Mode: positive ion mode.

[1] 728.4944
high: [643.4210 [C38H59O8+ loss of CH11NO3]]
mid: [125.0962 [C8H13O+]	209.1174 [C12H17O3+]	251.1645 [C15H23O3+]	265.1801 [C16H25O3+]	331.2274 [C21H31O3+]	435.2745 [C25H39O6+]	461.3262 [C28H45O5+]	607.4003	625.4104 [C38H57O7+]	644.4246	661.4315 [C38H61O9+ loss of CH9NO2]]
low: [107.0857 [C8H11+]	123.0804 [C8H11O+]	149.0963 [C10H13O+]	167.1068 [C10H15O2+]	181.1229 [C11H17O2+]	207.1382 [C13H19O2+]	247.1697 [C16H23O2+]	269.1756 [C15H25O4+]	307.1906 [C18H27O4+]	319.2278 [C20H31O3+]	335.2213 [C20H31O4+]	349.2374 [C21H33O4+]	389.2686 [C24H37O4+]	407.2794 [C24H39O5+]	429.3008	443.3164	447.3118 [C27H43O5+]	465.3248	473.3256	483.3105	501.3218	626.4147	662.4346	728.4965 [precursor]]
Which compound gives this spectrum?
C39H70NO11+; most likely C39H66O11 as [M+NH4]+. No structure assigned. Retention 527 s.

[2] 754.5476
high: [109.1013 [C8H13+]	127.1119 [C8H15O+]	445.3318 [C28H45O4+]	497.3264	515.3367	641.4422 [C39H61O7+]]
mid: [165.0910 [C10H13O2+]	171.1016 [C9H15O3+]	207.1380 [C13H19O2+]	207.1746 [C14H23O+]	223.1330 [C13H19O3+]	249.1852 [C16H25O2+]	315.2315 [C21H31O2+]	319.2270 [C20H31O3+]	321.2063 [C19H29O4+]	333.2426 [C21H33O3+]	345.2428 [C22H33O3+]	391.2843 [C24H39O4+]	427.3216	431.3156 [C27H43O4+]	446.3354	453.3357	471.3480	479.3151	623.4315 [C39H59O6+]	642.4453	659.4521 [C39H63O8+ loss of C3H13NO2]	660.4556]
low: [107.0857 [C8H11+]	109.0650 [C7H9O+]	153.0911 [C9H13O2+]	235.1694 [C15H23O2+]	263.1645 [C16H23O3+]	327.2318 [C22H31O2+]	373.2740 [C24H37O3+]	516.3408]
What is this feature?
C42H76NO10+; most likely C42H72O10 as [M+NH4]+. No structure assigned. Retention 555 s.

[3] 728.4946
high: [625.4107 [C38H57O7+]	643.4212 [C38H59O8+ loss of CH11NO3]]
mid: [125.0962 [C8H13O+]	317.2115 [C20H29O3+]	429.3004	447.3110 [C27H43O5+]	607.4000	626.4143	644.4246	661.4316 [C38H61O9+ loss of CH9NO2]]
low: [107.0856 [C8H11+]	149.0963 [C10H13O+]	167.1068 [C10H15O2+]	171.1017 [C9H15O3+]	207.1381 [C13H19O2+]	233.1538 [C15H21O2+]	251.1644 [C15H23O3+]	265.1802 [C16H25O3+]	279.1956 [C17H27O3+]	307.1906 [C18H27O4+]	321.2063 [C19H29O4+]	331.2272 [C21H31O3+]	335.2221 [C20H31O4+]	349.2373 [C21H33O4+]	375.2527 [C23H35O4+]	411.2898	415.2847	435.2745 [C25H39O6+]	448.3145	449.2904 [C26H41O6+]	455.3159	461.3264 [C28H45O5+]	483.3108	501.3217	608.4034	662.4354]
Annotation?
C39H70NO11+; most likely C39H66O11 as [M+NH4]+. No structure assigned. Retention 522 s.

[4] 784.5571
high: [185.1174 [C10H17O3+]	671.4523 [C40H63O8+]]
mid: [107.0856 [C8H11+]	125.0962 [C8H13O+]	149.0963 [C10H13O+]	153.0911 [C9H13O2+]	167.1068 [C10H15O2+]	265.1801 [C16H25O3+]	461.3268 [C28H45O5+]	653.4418 [C40H61O7+]	672.4559	689.4631 [C40H65O9+ loss of C3H13NO2]]
low: [109.1013 [C8H13+]	123.0805 [C8H11O+]	135.0804 [C9H11O+]	207.1381 [C13H19O2+]	229.1437 [C12H21O4+]	237.1487 [C14H21O3+]	247.1695 [C16H23O2+]	263.1643 [C16H23O3+]	319.2270 [C20H31O3+]	331.2271 [C21H31O3+]	335.2220 [C20H31O4+]	349.2374 [C21H33O4+]	389.2691 [C24H37O4+]	407.2792 [C24H39O5+]	419.2792 [C25H39O5+]	429.3004 [C27H41O4+]	443.3160	447.3110 [C27H43O5+]	462.3304	463.3055 [C27H43O6+]	511.3416	529.3528	635.4313	654.4454]
What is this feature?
C43H78NO11+; most likely C43H74O11 as [M+NH4]+. No structure assigned. Retention 523 s.

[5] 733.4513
high: [733.4505 [precursor]]
low: [591.5353	715.4402 [C39H64NaO10+ loss of H2O]	716.4424]
Annotation?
C39H66NaO11+; most likely C39H66O11 as [M+Na]+. No structure assigned. Another ion of the same compound would help confirm this. Retention 523 s.

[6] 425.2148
high: [123.0417 [C5H8NaO2+]	425.2145 [precursor]]
mid: [137.0573 [C6H10NaO2+]	177.0888 [C9H14NaO2+]	179.0679 [C8H12NaO3+]	181.0836 [C8H14NaO3+]	193.0834 [C9H14NaO3+]	195.0995 [C9H16NaO3+]	197.0783 [C8H14NaO4+]	209.0785 [C9H14NaO4+]	223.0943 [C10H16NaO4+]	237.1101 [C11H18NaO4+]	295.1520 [C14H24NaO5+]]
low: [101.8527	121.0625 [C6H10NaO+]	124.9498	125.0208 [C4H6NaO3+]	151.0728 [C7H12NaO2+]	165.0522 [C7H10NaO3+]	181.0471 [C7H10NaO4+]	181.1641	221.1157 [C11H18NaO3+]	235.1311 [C12H20NaO3+]	239.0891 [C10H16NaO5+]	251.1250 [C12H20NaO4+]	253.1051 [C11H18NaO5+]	255.1210 [C11H20NaO5+]	265.1048 [C12H18NaO5+]	277.1412 [C14H22NaO4+]	293.1360 [C14H22NaO5+]	311.1463 [C14H24NaO6+]	313.6602	337.1631	351.1788	365.1924 [C18H30NaO6+ loss of C2H4O2]	391.4127]
Which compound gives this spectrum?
C20H34NaO8+; most likely C20H34O8 as [M+Na]+. No structure assigned. Retention 623 s.

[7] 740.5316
high: [445.3316 [C28H45O4+]	515.3369	641.4416 [C39H61O7+ loss of C2H13NO3]	659.4518 [C39H63O8+ loss of C2H11NO2]]
mid: [109.1013 [C8H13+]	127.1118 [C8H15O+]	249.1848 [C16H25O2+]	321.2067 [C19H29O4+]	333.2424 [C21H33O3+]	391.2849 [C24H39O4+]	431.3150 [C27H43O4+]	453.3365	497.3268	623.4304 [C39H59O6+]	642.4454	660.4562]
low: [153.0909 [C9H13O2+]	171.1014 [C9H15O3+]	191.1431 [C13H19O+]	207.1384 [C13H19O2+]	207.1742 [C14H23O+]	223.1329 [C13H19O3+]	315.2321 [C21H31O2+]	319.2270 [C20H31O3+]	327.2319 [C22H31O2+]	331.2267 [C21H31O3+]	345.2429 [C22H33O3+]	373.2741 [C24H37O3+]	405.2633 [C24H37O5+]	427.3211	446.3359	449.2897 [C26H41O6+]	471.3475	479.3182	516.3397	605.4200]
Identity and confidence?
C41H74NO10+; most likely C41H70O10 as [M+NH4]+. No structure assigned. Retention 586 s.

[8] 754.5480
high: [109.1014 [C8H13+]	127.1119 [C8H15O+]	445.3324 [C28H45O4+]	515.3377	641.4413 [C39H61O7+]]
mid: [165.0911 [C10H13O2+]	207.1746 [C14H23O+]	249.1851 [C16H25O2+]	263.1638 [C16H23O3+]	315.2330 [C21H31O2+]	321.2064 [C19H29O4+]	333.2426 [C21H33O3+]	391.2842 [C24H39O4+]	453.3371	471.3480	497.3264	623.4324 [C39H59O6+]	642.4449	659.4517 [C39H63O8+ loss of C3H13NO2]]
low: [107.0855 [C8H11+]	135.0807 [C9H11O+]	153.0910 [C9H13O2+]	161.1321 [C12H17+]	171.1015 [C9H15O3+]	207.1379 [C13H19O2+]	265.1801 [C16H25O3+]	291.1964 [C18H27O3+]	327.2320 [C22H31O2+]	373.2746 [C24H37O3+]	427.3210	431.3163 [C27H43O4+]	446.3354	449.2896 [C26H41O6+]	479.3163	516.3400	660.4543]
What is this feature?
C42H76NO10+; most likely C42H72O10 as [M+NH4]+. No structure assigned. Retention 571 s.

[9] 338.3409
high: [303.3052 [C22H39+ loss of H2O + NH3]	338.3423 [precursor]]
mid: [109.1013 [C8H13+]	111.1170 [C8H15+]	114.0915 [C6H12NO+]	121.1013 [C9H13+]	135.1169 [C10H15+]	149.1325 [C11H17+]	163.1483 [C12H19+]	177.1639 [C13H21+]	321.3152 [C22H41O+ loss of NH3]]
low: [100.0758	111.0806	121.0961	123.1170 [C9H15+]	125.0962	125.1325 [C9H17+]	128.1073 [C7H14NO+]	137.1325 [C10H17+]	139.1121 [C9H15O+]	142.8893	153.1278 [C10H17O+]	156.1382 [C9H18NO+]	170.1546 [C10H20NO+]	184.1698 [C11H22NO+]	191.1797	198.1858 [C12H24NO+]	205.1954	219.2113	256.3089	281.2206	282.2792 [C18H36NO+ loss of C4H8]	304.3085	322.3177	331.8163]
What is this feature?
Tentative: FA 22:1 amide (C22H43NO, [M+H]+). Belongs to fatty acid amide. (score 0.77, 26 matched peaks). Retention 537 s.

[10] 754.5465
high: [109.1013 [C8H13+]	127.1119 [C8H15O+]	445.3315 [C28H45O4+]	497.3267	515.3372	641.4419 [C39H61O7+]	659.4525 [C39H63O8+ loss of C3H13NO2]]
mid: [171.1018 [C9H15O3+]	207.1382 [C13H19O2+]	249.1852 [C16H25O2+]	319.2272 [C20H31O3+]	321.2063 [C19H29O4+]	333.2427 [C21H33O3+]	345.2427 [C22H33O3+]	391.2845 [C24H39O4+]	427.3215	431.3159 [C27H43O4+]	453.3367	471.3471	479.3164	623.4315 [C39H59O6+]	642.4451]
low: [165.0912 [C10H13O2+]	207.1746 [C14H23O+]	223.1332 [C13H19O3+]	235.1696 [C15H23O2+]	263.1644 [C16H23O3+]	315.2321 [C21H31O2+]	327.2322 [C22H31O2+]	373.2740 [C24H37O3+]	446.3347	449.2902 [C26H41O6+]	463.3425 [C28H47O5+]	516.3404	605.4213	660.4560]
Best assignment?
C42H76NO10+; most likely C42H72O10 as [M+NH4]+. No structure assigned. Retention 560 s.

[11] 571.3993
high: [107.0856 [C8H11+]	109.1013 [C8H13+]	121.1013 [C9H13+]	149.1327 [C11H17+]	167.1432 [C11H19O+]]
mid: [111.0806 [C7H11O+]	119.0856 [C9H11+]	123.0803 [C8H11O+]	123.1169 [C9H15+]	125.0961 [C8H13O+]	135.1170 [C10H15+]	145.1012 [C11H13+]	147.0807 [C10H11O+]	147.1168 [C11H15+]	157.1012 [C12H13+]	159.1171 [C12H15+]	177.1639 [C13H21+]	195.1744 [C13H23O+]	197.1325 [C15H17+]	215.1434 [C15H19O+]	225.1272 [C16H17O+]	243.1383 [C16H19O2+]	265.1587 [C19H21O+]	283.1694 [C19H23O2+]	343.2630 [C23H35O2+]]
low: [105.0700 [C8H9+]	115.0755 [C6H11O2+]	133.1013 [C10H13+]	135.0805 [C9H11O+]	137.1324 [C10H17+]	153.1275 [C10H17O+]	171.1169 [C13H15+]	173.1325 [C13H17+]	177.1275 [C12H17O+]	185.0965 [C13H13O+]	187.1115 [C13H15O+]]
Which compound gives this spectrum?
Composition C35H55O6+; not identified further. Retention 521 s.

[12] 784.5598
high: [185.1174 [C10H17O3+]	265.1800 [C16H25O3+]	671.4528 [C40H63O8+]]
mid: [107.0856 [C8H11+]	125.0962 [C8H13O+]	149.0962 [C10H13O+]	153.0911 [C9H13O2+]	167.1069 [C10H15O2+]	331.2274 [C21H31O3+]	461.3264 [C28H45O5+]	653.4425 [C40H61O7+]]
low: [109.1013 [C8H13+]	123.0805 [C8H11O+]	135.0804 [C9H11O+]	137.0961 [C9H13O+]	207.1386 [C13H19O2+]	229.1434 [C12H21O4+]	237.1488 [C14H21O3+]	247.1695 [C16H23O2+]	263.1644 [C16H23O3+]	313.2164 [C21H29O2+]	319.2268 [C20H31O3+]	335.2222 [C20H31O4+]	349.2375 [C21H33O4+]	389.2691 [C24H37O4+]	407.2796 [C24H39O5+]	419.2800 [C25H39O5+]	429.3011 [C27H41O4+]	443.3171	447.3107 [C27H43O5+]	463.3062 [C27H43O6+]	529.3522	635.4302	654.4449	672.4551	689.4641 [C40H65O9+ loss of C3H13NO2]]
Identity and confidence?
C43H78NO11+; most likely C43H74O11 as [M+NH4]+. No structure assigned. Retention 515 s.

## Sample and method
Organism: Streptomyces sp.
Mass spectrometer: Q Exactive
Extract: methanol
Method: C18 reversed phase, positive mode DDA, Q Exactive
Material: culture extract
Time: 14 days
Medium: ISP-2 agar
Dataset: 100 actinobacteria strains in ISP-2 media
